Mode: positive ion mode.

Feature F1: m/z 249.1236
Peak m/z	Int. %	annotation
249.1238	100	precursor
231.1134	29	C13H15N2O2+ (loss of H2O)
213.1022	8	C13H13N2O+ (loss of 2 H2O)
202.0866	13	C12H12NO2+ (loss of CH5NO)
187.1232	67	C12H15N2+ (loss of CH2O3)
172.0997	14	C11H12N2+•
170.0963	3	C12H12N+ (loss of CH5NO3)
160.0755	3	C10H10NO+ (loss of C3H7NO2)
158.0964	17	C11H12N+ (loss of C2H5NO3)
144.0812	11	C10H10N+
-> Ion C13H17N2O3+, likely [M+H]+ of C13H16N2O3; structure open. Retention 2.0 min.

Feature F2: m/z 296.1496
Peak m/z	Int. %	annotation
296.1505	100	precursor
278.1037	10
251.1471	10
250.1439	29	C14H20NO3+ (loss of CH2O2)
238.1075	12	C12H16NO4+ (loss of C3H6O)
208.1331	12	C12H18NO2+ (loss of C3H4O3)
192.1019	8	C11H14NO2+
191.1067	11	C12H15O2+
165.0913	19	C10H13O2+
149.0965	18	C10H13O+
-> Ion C15H22NO5+, likely [M+H]+ of C15H21NO5; structure open. Retention 4.2 min.

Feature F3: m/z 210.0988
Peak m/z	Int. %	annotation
210.0985	100	precursor
195.0752	19	C7H9N5O2+•
192.1379	2
192.1012	2
192.0641	1
164.1436	1
164.1071	1
164.0705	1
154.0613	2	C6H8N3O2+ (loss of C2H4N2)
126.0663	4	C5H8N3O+ (loss of C3H4N2O)
-> Ion C8H12N5O2+, likely [M+H]+ of C8H11N5O2; structure open. Likely class: Imidazopyrimidines. Retention 1.9 min.
Candidates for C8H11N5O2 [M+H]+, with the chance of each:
- 8-hydroxy-6-imino-1,3,9-trimethylpurin-2-one, Cn1c(=N)c2nc(O)n(C)c2n(C)c1=O 0.08
- 2-amino-6-methoxy-7,9-dimethylpurin-8-one, COc1nc(N)nc2c1n(C)c(=O)n2C 0.06
- 8-Aminocaffeine, Cn1c(=O)c2c(nc(N)n2C)n(C)c1=O 0.04
- Cn1c(=O)c2c(nc(O)n2C)n(C)c1=N (in silico) 0.03
- something else 0.79

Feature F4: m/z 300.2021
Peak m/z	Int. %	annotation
283.1761	45	C12H27O7+ (loss of NH3)
282.1335	8
282.0985	17
254.1026	8
236.0924	9
194.0809	6
192.1012	5
177.1128	16
133.0861	61	C6H13O3+
89.0599	100	C4H9O2+
-> Hexaethylene glycol, OCCOCCOCCOCCOCCOCCO; C12H26O7, [M+NH4]+. No standard was run. Likely class: Organooxygen compounds. Retention 3.9 min.
Candidates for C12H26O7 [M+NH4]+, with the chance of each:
- Hexaethylene glycol, OCCOCCOCCOCCOCCOCCO 0.91
- something else 0.09

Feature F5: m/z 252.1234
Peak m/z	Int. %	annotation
252.1239	100	precursor
234.1463	7
234.1126	41	C13H16NO3+ (loss of H2O)
234.0764	18
208.0975	11	C11H14NO3+ (loss of C2H4O)
206.1169	17	C12H16NO2+ (loss of CH2O2)
190.0862	18	C11H12NO2+ (loss of C2H6O2)
166.1235	6	C10H16NO+ (loss of C3H2O3)
162.0915	6	C10H12NO+ (loss of C3H6O3)
102.0549	17	C4H8NO2+
-> Ion C13H18NO4+, likely [M+H]+ of C13H17NO4; structure open. Retention 1.8 min.

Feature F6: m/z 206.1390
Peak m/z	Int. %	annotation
206.1389	100	precursor
188.1283	21	C9H18NO3+ (loss of H2O)
164.9209	11
156.1023	9	C8H14NO2+ (loss of CH6O2)
132.1020	66	C6H14NO2+ (loss of C3H6O2)
128.0707	8	C6H10NO2+ (loss of C3H10O2)
126.0915	26	C7H12NO+ (loss of C2H8O3)
118.0864	41	C5H12NO2+ (loss of C4H8O2)
114.0915	13	C6H12NO+ (loss of C3H8O3)
88.0758	36	C4H10NO+
-> Ion formula C9H20NO4+; adduct and structure open. Retention 1.2 min.

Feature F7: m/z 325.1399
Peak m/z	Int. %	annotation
325.1395	100	precursor
308.1120	23
307.1288	73	C15H19N2O5+ (loss of H2O)
307.0907	21
289.1163	22
279.1339	35	C14H19N2O4+ (loss of CH2O2)
262.1085	16	C14H16NO4+ (loss of CH5NO2)
261.1187	15
224.0921	17	C11H14NO4+
209.1183	15	C12H17O3+
-> Ion formula C15H21N2O6+; adduct and structure open. Retention 3.5 min.

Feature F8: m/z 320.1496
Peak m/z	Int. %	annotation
320.1507	100	precursor
302.1419	7
276.1604	10	C16H22NO3+ (loss of CO2)
258.1494	24	C16H20NO2+ (loss of CH2O3)
240.1384	4	C16H18NO+ (loss of CH4O4)
230.1544	61	C15H20NO+ (loss of C2H2O4)
230.1178	3	C14H16NO2+ (loss of C3H6O3)
206.0503	4
202.1597	4	C14H20N+
202.1232	8	C13H16NO+
-> Ion C17H22NO5+, likely [M+H]+ of C17H21NO5; structure open. Retention 3.8 min.

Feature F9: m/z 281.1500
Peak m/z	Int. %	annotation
281.1505	100	precursor
264.1238	3	C14H18NO4+ (loss of NH3)
263.1392	24	C14H19N2O3+ (loss of H2O)
263.1022	6
245.1296	26	C14H17N2O2+ (loss of 2 H2O)
219.1497	4	C13H19N2O+ (loss of CH2O3)
193.0979	3	C10H13N2O2+ (loss of C4H8O2)
175.0755	3	C11H11O2+
147.0807	3	C10H11O+
124.0757	3	C7H10NO+
-> Ion formula C14H21N2O4+; adduct and structure open. Retention 3.4 min.

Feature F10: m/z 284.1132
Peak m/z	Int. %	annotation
284.1133	33	precursor
266.1027	100	C13H16NO5+ (loss of H2O)
248.0916	4	C13H14NO4+ (loss of 2 H2O)
238.1077	22	C12H16NO4+ (loss of CH2O2)
220.0974	11	C12H14NO3+ (loss of CH2O2 + H2O)
192.1020	26	C11H14NO2+ (loss of C2H4O4)
151.0757	9	C9H11O2+
107.0858	15	C8H11+
-> Ion C13H18NO6+, likely [M+H]+ of C13H17NO6; structure open. Retention 4.1 min.

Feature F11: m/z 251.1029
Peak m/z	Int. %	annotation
251.1032	100	precursor
234.1136	2
233.1326	4
233.0930	18	C12H13N2O3+ (loss of H2O)
233.0556	3
215.0824	2	C12H11N2O2+ (loss of 2 H2O)
207.1133	3	C11H15N2O2+ (loss of CO2)
205.0977	2	C11H13N2O2+ (loss of CH2O2)
189.1021	9	C11H13N2O+ (loss of CH2O3)
161.1075	12	C10H13N2+ (loss of C2H2O4)
-> Ion formula C12H15N2O4+; adduct and structure open. Retention 1.9 min.

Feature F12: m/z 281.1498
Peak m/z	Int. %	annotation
281.1498	100	precursor
263.1396	22	C14H19N2O3+ (loss of H2O)
263.1023	2
245.1289	31	C14H17N2O2+ (loss of 2 H2O)
207.1131	2	C11H15N2O2+ (loss of C3H6O2)
-> Ion formula C14H21N2O4+; adduct and structure open. Retention 2.8 min.
Candidates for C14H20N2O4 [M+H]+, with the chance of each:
- NCCCC(NC(Cc1ccccc1)C(=O)O)C(=O)O 0.16
- 2,5-bis(propylamino)terephthalic acid, CCCNc1cc(C(=O)O)c(NCCC)cc1C(=O)O 0.09
- something else 0.75

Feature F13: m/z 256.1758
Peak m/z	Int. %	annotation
239.1495	62	C10H23O6+ (loss of NH3)
238.0351	7
195.1236	4	C8H19O5+ (loss of C2H7NO)
177.1125	10	C8H17O4+ (loss of C2H9NO2)
151.0966	6	C6H15O4+
133.0861	66	C6H13O3+
89.0599	100	C4H9O2+
-> pentaethylene glycol, OCCOCCOCCOCCOCCO; C10H22O6, [M+NH4]+. No standard was run. Likely class: Organooxygen compounds. Retention 3.3 min.
Candidates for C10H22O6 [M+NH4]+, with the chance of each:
- pentaethylene glycol, OCCOCCOCCOCCOCCO 0.91
- something else 0.09

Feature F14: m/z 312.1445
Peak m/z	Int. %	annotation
312.1452	100	precursor
294.1340	30	C15H20NO5+ (loss of H2O)
294.0976	41
266.1393	70	C14H20NO4+ (loss of CH2O2)
266.1039	19
248.1280	24	C14H18NO3+ (loss of CH2O2 + H2O)
248.0913	21	C13H14NO4+ (loss of C2H8O2)
220.1323	18
220.0968	15	C12H14NO3+ (loss of C3H8O3)
161.0963	26	C11H13O+
-> Ion C15H22NO6+, likely [M+H]+ of C15H21NO6; structure open. Retention 4.3 min.
Candidates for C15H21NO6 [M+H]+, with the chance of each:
- Domoic acid, CC(=CC=CC(C)C(=O)O)C1CNC(C(=O)O)C1CC(=O)O 0.11
- something else 0.89

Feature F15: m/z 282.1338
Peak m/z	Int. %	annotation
282.1342	100	precursor
240.1233	7	C12H18NO4+ (loss of C2H2O)
236.1283	27	C13H18NO3+ (loss of CH2O2)
224.0923	11	C11H14NO4+ (loss of C3H6O)
194.1172	12	C11H16NO2+ (loss of C3H4O3)
191.1071	4	C12H15O2+ (loss of C2H5NO3)
178.0866	14	C10H12NO2+
151.0753	11	C9H11O2+
149.0964	9	C10H13O+
105.0701	4	C8H9+
-> Ion C14H20NO5+, likely [M+H]+ of C14H19NO5; structure open. Likely class: Carboxylic acids and derivatives. Retention 2.6 min.
Candidates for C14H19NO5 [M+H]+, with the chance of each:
- CC(=O)C=CC=C(C)C1CNC(C(=O)O)C1CC(=O)O (in silico) 0.22
- something else 0.78

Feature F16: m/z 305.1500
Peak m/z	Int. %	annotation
305.1512	100	precursor
287.1371	7
287.1001	6
261.1232	5	C14H17N2O3+ (loss of C2H4O)
260.1271	4
259.1449	80	C15H19N2O2+ (loss of CH2O2)
216.1016	4	C13H14NO2+ (loss of C3H7NO2)
200.1072	5	C13H14NO+
185.0963	4	C13H13O+
157.1015	4	C12H13+
-> Ion formula C16H21N2O4+; adduct and structure open. Retention 3.5 min.

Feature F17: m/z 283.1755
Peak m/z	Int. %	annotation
283.1719	18
265.1180	4
177.1126	10	C8H17O4+
133.0861	47	C6H13O3+
89.0599	100	C4H9O2+
-> Formula C12H26O7, ion [M+H]+. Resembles Hexaethylene glycol (C(CO)OCCOCCOCCOCCOCCO) but not peak for peak; possibly an isomer. Class: Organooxygen compounds. Retention 3.8 min.

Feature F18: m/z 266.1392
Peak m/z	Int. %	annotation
266.1396	100	precursor
248.1308	4
248.1097	2
248.0918	2
234.1600	2
220.1314	3
220.0959	3
206.1176	4	C12H16NO2+ (loss of C2H4O2)
180.1021	2	C10H14NO2+ (loss of C4H6O2)
154.1228	8	C9H16NO+
-> Ion formula C14H20NO4+; adduct and structure open. Retention 1.8 min.

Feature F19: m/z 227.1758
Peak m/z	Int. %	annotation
227.1758	37	precursor
209.1652	27	C12H21N2O+ (loss of H2O)
100.1122	100	C6H14N+
83.0858	4	C6H11+
-> Ion formula C12H23N2O2+; adduct and structure open. Retention 3.9 min.

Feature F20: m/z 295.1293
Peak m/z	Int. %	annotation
295.1308	100	precursor
278.2484	4
277.1187	22	C14H17N2O4+ (loss of H2O)
277.0826	9
259.1090	8
249.1251	7
249.0867	4	C12H13N2O4+ (loss of C2H6O)
234.1124	4	C13H16NO3+ (loss of CH3NO2)
233.1292	5	C13H17N2O2+ (loss of CH2O3)
231.1127	5	C13H15N2O2+ (loss of CH2O2 + H2O)
-> Ion formula C14H19N2O5+; adduct and structure open. Retention 1.8 min.

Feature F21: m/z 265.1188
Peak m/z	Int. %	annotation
265.1198	100	precursor
248.0929	2	C13H14NO4+ (loss of NH3)
247.1082	21	C13H15N2O3+ (loss of H2O)
247.0728	2
229.0979	2	C13H13N2O2+ (loss of 2 H2O)
221.1296	2	C12H17N2O2+ (loss of CO2)
219.1142	3
209.1180	2	C12H17O3+ (loss of CN2O)
204.1028	2	C12H14NO2+ (loss of CH3NO2)
203.1183	2	C12H15N2O+ (loss of CH2O3)
-> Ion formula C13H17N2O4+; adduct and structure open. Retention 1.8 min.

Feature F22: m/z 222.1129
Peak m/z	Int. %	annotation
222.1128	100	precursor
204.1022	87	C12H14NO2+ (loss of H2O)
176.1072	67	C11H14NO+ (loss of CH2O2)
161.0838	10	C10H11NO+•
148.0759	4	C9H10NO+ (loss of C3H6O2)
147.0681	14	C9H9NO+•
91.0542	5	C7H7+
-> Ion C12H16NO3+, likely [M+H]+ of C12H15NO3; structure open. Retention 3.4 min.

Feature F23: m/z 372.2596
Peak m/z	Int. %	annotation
354.1147	8
337.1292	8
327.2021	79	C14H31O8+ (loss of C2H7N)
319.1185	9
291.1235	8
291.0917	8
283.1755	7	C12H27O7+ (loss of C4H11NO)
177.1126	28	C8H17O4+
133.0861	92	C6H13O3+
89.0599	100	C4H9O2+
-> Ion C16H38NO8+, likely [M+NH4]+ of C16H34O8; structure open. Likely class: Organooxygen compounds. Retention 4.2 min.
Candidates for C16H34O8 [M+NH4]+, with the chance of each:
- CCOCCOCCOCCOCCOCCOCCOCCO 0.20
- something else 0.80

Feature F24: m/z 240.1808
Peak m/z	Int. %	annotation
222.1136	4
222.0761	5
195.1230	100	C8H19O5+ (loss of C2H7N)
177.1125	6	C8H17O4+ (loss of C2H9NO)
151.0968	7	C6H15O4+ (loss of C4H11NO)
133.0861	35
107.0704	8	C4H11O3+
89.0598	58	C4H9O2+
-> Ion C10H26NO5+, likely [M+NH4]+ of C10H22O5; structure open. Likely class: Organooxygen compounds. Retention 1.9 min.
Candidates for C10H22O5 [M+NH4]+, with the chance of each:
- 3,6,9,12-Tetraoxatetradecan-1-ol, CCOCCOCCOCCOCCO 0.43
- something else 0.57

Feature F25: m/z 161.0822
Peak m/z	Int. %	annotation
161.0827	100	precursor
134.0714	18	C7H8N3+ (loss of HCN)
121.0636	24	C6H7N3+•
120.0558	94	C6H6N3+ (loss of C2H3N)
119.0606	21	C7H7N2+ (loss of CH2N2)
111.0554	9
96.0445	21
95.0605	17	C5H7N2+ (loss of C3H2N2)
93.0449	54	C5H5N2+ (loss of C3H4N2)
79.0294	10	C4H3N2+ (loss of C4H6N2)
-> Ion formula C8H9N4+; adduct and structure open. Retention 0.5 min.

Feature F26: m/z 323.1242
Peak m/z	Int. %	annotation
323.1249	100	precursor
306.0980	5	C15H16NO6+ (loss of NH3)
305.1497	7
305.1136	26	C15H17N2O5+ (loss of H2O)
287.1027	7	C15H15N2O4+ (loss of 2 H2O)
279.1339	5	C14H19N2O4+ (loss of CO2)
277.1184	7	C14H17N2O4+ (loss of CH2O2)
261.1237	8	C14H17N2O3+ (loss of CH2O3)
259.1084	4	C14H15N2O3+ (loss of CH2O2 + H2O)
180.1022	4	C10H14NO2+
-> Ion formula C15H19N2O6+; adduct and structure open. Retention 1.8 min.

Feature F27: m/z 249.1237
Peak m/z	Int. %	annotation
249.1240	100	precursor
231.1496	6
231.1132	16	C13H15N2O2+ (loss of H2O)
231.0835	3
231.0429	3
216.0901	1
203.1198	5
189.1030	4	C11H13N2O+ (loss of C2H4O2)
188.0941	3	C11H12N2O+•
160.0757	3	C10H10NO+ (loss of C3H7NO2)
-> Ion formula C13H17N2O3+; adduct and structure open. Retention 3.4 min.

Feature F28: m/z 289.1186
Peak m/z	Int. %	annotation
289.1194	100	precursor
271.1083	77	C15H15N2O3+ (loss of H2O)
245.1288	15	C14H17N2O2+ (loss of CO2)
197.1091	4
-> Ion formula C15H17N2O4+; adduct and structure open. Retention 4.2 min.

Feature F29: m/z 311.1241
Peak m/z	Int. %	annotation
311.1213	100	precursor
294.0980	64	C14H16NO6+ (loss of NH3)
293.1497	59
293.1130	95	C14H17N2O5+ (loss of H2O)
265.1229	38
249.1608	38
248.0905	35
237.1120	49	C13H17O4+ (loss of CH2N2O2)
209.1172	72	C12H17O3+
179.1183	50	C10H15N2O+
-> Ion formula C14H19N2O6+; adduct and structure open. Retention 3.6 min.

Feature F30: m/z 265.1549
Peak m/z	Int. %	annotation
265.1553	100	precursor
247.1445	70	C14H19N2O2+ (loss of H2O)
247.1105	7
219.1498	21	C13H19N2O+ (loss of CH2O2)
-> Ion formula C14H21N2O3+; adduct and structure open. Retention 4.0 min.

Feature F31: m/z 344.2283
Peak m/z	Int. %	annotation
327.2017	33	C14H31O8+ (loss of NH3)
177.1123	17	C8H17O4+
133.0860	70	C6H13O3+
89.0598	100	C4H9O2+
-> heptaethylene glycol, OCCOCCOCCOCCOCCOCCOCCO; C14H30O8, [M+NH4]+. No standard was run. Likely class: Organooxygen compounds. Retention 4.2 min.
Candidates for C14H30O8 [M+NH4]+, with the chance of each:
- heptaethylene glycol, OCCOCCOCCOCCOCCOCCOCCO 0.96
- something else 0.04

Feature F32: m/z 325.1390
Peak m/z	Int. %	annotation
325.1385	100	precursor
308.1124	27	C15H18NO6+ (loss of NH3)
307.1272	68
289.1124	24
279.1342	34	C14H19N2O4+ (loss of CH2O2)
278.1394	41
218.1176	23	C13H16NO2+
173.0962	20	C12H13O+
153.1024	50	C8H13N2O+
136.0759	80	C8H10NO+
-> Ion formula C15H21N2O6+; adduct and structure open. Retention 4.0 min.

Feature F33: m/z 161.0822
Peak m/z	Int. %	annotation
161.0825	98	precursor
134.0714	19	C7H8N3+ (loss of HCN)
121.0636	27	C6H7N3+•
120.0558	100	C6H6N3+ (loss of C2H3N)
119.0605	21	C7H7N2+ (loss of CH2N2)
96.0445	26
95.0605	19	C5H7N2+ (loss of C3H2N2)
93.0449	65	C5H5N2+ (loss of C3H4N2)
92.0496	11	C6H6N+ (loss of C2H3N3)
79.0294	13	C4H3N2+ (loss of C4H6N2)
-> Ion formula C8H9N4+; adduct and structure open. Retention 0.1 min.

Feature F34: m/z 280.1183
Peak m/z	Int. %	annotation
280.1191	40	precursor
262.1084	8	C14H16NO4+ (loss of H2O)
248.0922	100	C13H14NO4+ (loss of CH4O)
220.0607	5	C11H10NO4+ (loss of C3H8O)
202.0863	5	C12H12NO2+ (loss of C2H6O3)
189.0783	9
188.0702	5	C11H10NO2+ (loss of C3H8O3)
-> Ion formula C14H18NO5+; adduct and structure open. Retention 3.9 min.

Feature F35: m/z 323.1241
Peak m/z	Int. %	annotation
323.1231	100	precursor
305.1493	11
305.1129	37	C15H17N2O5+ (loss of H2O)
291.0981	17	C14H15N2O5+ (loss of CH4O)
277.1180	20	C14H17N2O4+ (loss of CH2O2)
261.1235	8	C14H17N2O3+ (loss of CH2O3)
260.0923	9	C14H14NO4+ (loss of CH5NO2)
259.1029	9
206.1179	10	C12H16NO2+
173.0967	8	C12H13O+
-> Ion formula C15H19N2O6+; adduct and structure open. Retention 3.8 min.

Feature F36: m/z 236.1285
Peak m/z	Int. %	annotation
236.1282	100	precursor
218.1179	5	C13H16NO2+ (loss of H2O)
218.0805	3
208.0245	2
192.1014	2	C11H14NO2+ (loss of C2H4O)
190.1228	2	C12H16NO+ (loss of CH2O2)
190.0861	1	C11H12NO2+ (loss of C2H6O)
176.1073	3	C11H14NO+ (loss of C2H4O2)
162.0918	2	C10H12NO+ (loss of C3H6O2)
146.0965	1	C10H12N+ (loss of C3H6O3)
-> Ion formula C13H18NO3+; adduct and structure open. Retention 1.8 min.

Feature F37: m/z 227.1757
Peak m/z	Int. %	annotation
227.1758	100	precursor
209.1653	25	C12H21N2O+ (loss of H2O)
181.0857	1
163.0753	2
135.0803	1	C9H11O+ (loss of C3H12N2O)
114.0915	13	C6H12NO+
113.1077	3	C6H13N2+
100.1122	10	C6H14N+
96.0809	19	C6H10N+
79.0545	2	C6H7+
-> Ion formula C12H23N2O2+; adduct and structure open. Retention 3.5 min.

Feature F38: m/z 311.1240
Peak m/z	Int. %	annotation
311.1245	100	precursor
294.0962	12
293.1520	11
293.1132	44	C14H17N2O5+ (loss of H2O)
275.1040	16
266.1030	8	C13H16NO5+ (loss of CH3NO)
265.1183	11	C13H17N2O4+ (loss of CH2O2)
247.1081	10	C13H15N2O3+ (loss of CH2O2 + H2O)
237.1117	22	C13H17O4+ (loss of CH2N2O2)
209.1176	19	C12H17O3+
-> Ion C14H19N2O6+, likely [M+H]+ of C14H18N2O6; structure open. Retention 1.9 min.

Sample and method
Source given for the study: environmental samples
MS platform: Q Exactive
Preparation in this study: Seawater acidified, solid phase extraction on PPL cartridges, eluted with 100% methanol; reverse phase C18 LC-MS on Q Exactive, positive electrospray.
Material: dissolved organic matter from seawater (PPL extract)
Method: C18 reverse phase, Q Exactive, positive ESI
Extract: solid phase extraction (PPL), methanol
Study: Lab ETNP 2017 and 2018
